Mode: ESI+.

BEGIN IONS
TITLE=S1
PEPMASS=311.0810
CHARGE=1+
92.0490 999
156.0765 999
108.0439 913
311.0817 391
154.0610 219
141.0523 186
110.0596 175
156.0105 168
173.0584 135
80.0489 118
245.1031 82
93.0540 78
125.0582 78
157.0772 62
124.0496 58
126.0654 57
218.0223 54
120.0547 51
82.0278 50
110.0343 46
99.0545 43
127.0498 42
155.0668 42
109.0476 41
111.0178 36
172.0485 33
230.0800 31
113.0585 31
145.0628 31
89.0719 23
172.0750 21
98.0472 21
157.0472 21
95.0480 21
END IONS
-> C12H14N4O4S, seen as [M+H]+. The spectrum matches Sulfadimethoxine, N(c1cc(OC)nc(OC)n1)S(=O)(=O)c1ccc(N)cc1 (MSI level 2). Compound class: Benzenoids / Benzene and substituted derivatives. RT = 2.5 min.
Assigned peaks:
  311.0817 C12H15N4O4S+ precursor
  245.1031 C12H13N4O2+
  218.0223 C6H8N3O4S+
  172.0750 C11H10NO+
  172.0485 C9H6N3O+
  156.0765 C6H10N3O2+
  156.0105 C6H6NO2S+
  154.0610 C6H8N3O2+
  127.0498 C5H7N2O2+
  126.0654 C5H8N3O+
  125.0582 C7H9O2+
  124.0496 C5H6N3O+
  108.0439 C6H6NO+
  99.0545 C4H7N2O+
  92.0490 C6H6N+
  89.0719 C3H9N2O+
  82.0278 C4H4NO+
  80.0489 C5H6N+

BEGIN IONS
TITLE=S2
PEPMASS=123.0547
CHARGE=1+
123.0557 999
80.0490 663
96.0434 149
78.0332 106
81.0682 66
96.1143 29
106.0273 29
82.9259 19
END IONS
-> The ion is C6H7N2O+. Class: Pyridines and derivatives. RT = 2.6 min.
Assigned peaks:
  123.0557 C6H7N2O+ precursor
  106.0273 C6H4NO+
  96.0434 C5H6NO+
  80.0490 C5H6N+
  78.0332 C5H4N+

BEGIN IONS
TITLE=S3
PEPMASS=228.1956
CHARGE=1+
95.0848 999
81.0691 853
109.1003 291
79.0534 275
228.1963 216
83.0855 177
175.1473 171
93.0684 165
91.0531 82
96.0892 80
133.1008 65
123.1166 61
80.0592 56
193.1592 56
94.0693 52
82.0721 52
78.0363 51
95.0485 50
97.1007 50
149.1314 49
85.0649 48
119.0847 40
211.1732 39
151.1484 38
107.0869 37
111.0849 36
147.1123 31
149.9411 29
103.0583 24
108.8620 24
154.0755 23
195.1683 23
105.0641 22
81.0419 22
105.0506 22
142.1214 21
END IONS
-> The ion is C13H26NO2+. RT = 2.6 min.
Assigned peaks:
  228.1963 C13H26NO2+ precursor
  193.1592 C13H21O+
  175.1473 C13H19+
  149.1314 C11H17+
  133.1008 C10H13+
  123.1166 C9H15+
  109.1003 C8H13+
  97.1007 C7H13+
  95.0848 C7H11+
  95.0485 C6H7O+
  93.0684 C7H9+
  91.0531 C7H7+
  85.0649 C5H9O+
  83.0855 C6H11+
  81.0691 C6H9+
  79.0534 C6H7+

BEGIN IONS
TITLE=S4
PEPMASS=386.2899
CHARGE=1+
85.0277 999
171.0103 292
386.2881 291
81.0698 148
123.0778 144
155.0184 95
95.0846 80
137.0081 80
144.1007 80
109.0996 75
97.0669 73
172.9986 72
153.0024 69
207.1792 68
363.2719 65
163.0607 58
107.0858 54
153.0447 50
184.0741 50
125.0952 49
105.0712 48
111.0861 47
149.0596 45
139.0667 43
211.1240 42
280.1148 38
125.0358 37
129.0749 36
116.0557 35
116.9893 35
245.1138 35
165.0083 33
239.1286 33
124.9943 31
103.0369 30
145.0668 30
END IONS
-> Fragments are those of a acylcarnitine. Mass fits CAR 14:1;O, C21H39NO5, as [M+H]+. RT = 2.6 min.
Assigned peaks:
  386.2881 C21H40NO5+ precursor
  163.0607 C6H11O5+
  149.0596 C9H9O2+
  144.1007 C7H14NO2+
  125.0952 C8H13O+
  109.0996 C8H13+
  107.0858 C8H11+
  95.0846 C7H11+
  85.0277 C4H5O2+
  81.0698 C6H9+

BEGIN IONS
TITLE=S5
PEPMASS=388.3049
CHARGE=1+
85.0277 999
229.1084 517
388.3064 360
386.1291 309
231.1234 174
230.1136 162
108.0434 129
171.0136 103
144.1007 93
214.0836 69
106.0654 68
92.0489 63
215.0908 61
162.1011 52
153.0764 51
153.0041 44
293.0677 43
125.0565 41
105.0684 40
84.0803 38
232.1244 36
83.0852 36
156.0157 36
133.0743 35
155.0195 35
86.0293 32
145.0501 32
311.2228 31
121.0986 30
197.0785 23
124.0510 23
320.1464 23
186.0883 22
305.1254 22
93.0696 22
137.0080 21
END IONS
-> CAR 14:0;O, C21H41NO5, [M+H]+; acylcarnitine by its class-specific fragments. RT = 2.7 min.
Assigned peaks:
  388.3064 C21H42NO5+ precursor
  231.1234 C11H19O5+
  153.0764 C5H13O5+
  144.1007 C7H14NO2+
  108.0434 C6H6NO+
  106.0654 C7H8N+
  92.0489 C6H6N+
  85.0277 C4H5O2+

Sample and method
Species: Mus musculus
Mass spectrometer: maXis
Material: heart tissue
Health: uninfected control
Study: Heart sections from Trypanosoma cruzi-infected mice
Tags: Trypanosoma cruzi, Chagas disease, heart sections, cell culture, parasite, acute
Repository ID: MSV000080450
